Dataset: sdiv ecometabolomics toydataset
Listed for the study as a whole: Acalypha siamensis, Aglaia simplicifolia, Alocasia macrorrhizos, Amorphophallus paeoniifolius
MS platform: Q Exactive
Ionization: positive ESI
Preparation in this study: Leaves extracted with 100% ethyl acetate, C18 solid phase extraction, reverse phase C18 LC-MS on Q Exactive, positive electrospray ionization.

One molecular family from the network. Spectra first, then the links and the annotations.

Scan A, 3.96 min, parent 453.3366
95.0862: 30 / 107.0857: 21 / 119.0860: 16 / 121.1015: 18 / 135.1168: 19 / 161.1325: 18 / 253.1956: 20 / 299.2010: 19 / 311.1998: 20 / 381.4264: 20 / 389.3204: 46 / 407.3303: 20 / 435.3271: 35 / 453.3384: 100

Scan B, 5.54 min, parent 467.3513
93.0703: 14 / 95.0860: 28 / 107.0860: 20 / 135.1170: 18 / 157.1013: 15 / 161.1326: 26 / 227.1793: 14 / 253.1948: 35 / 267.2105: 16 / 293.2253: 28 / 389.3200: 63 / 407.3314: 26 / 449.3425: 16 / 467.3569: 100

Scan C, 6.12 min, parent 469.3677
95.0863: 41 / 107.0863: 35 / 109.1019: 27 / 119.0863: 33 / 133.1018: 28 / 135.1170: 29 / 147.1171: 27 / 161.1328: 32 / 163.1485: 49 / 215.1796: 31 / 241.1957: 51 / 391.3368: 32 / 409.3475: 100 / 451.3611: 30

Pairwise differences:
B to C: +2.0164, +H2
A to B: +14.0147, +CH2

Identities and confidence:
C: Tentative: methyl betulonate (C31H48O3, [M+H]+), C=C(C)C1CCC2(C(=O)OC)CCC3(C)C(CCC4C5(C)CCC(=O)C(C)(C)C5CCC43C)C12, or a close isomer.
B: Best ion formula, uncertain: C31H47O3+.
A: The ion is C30H45O3+.
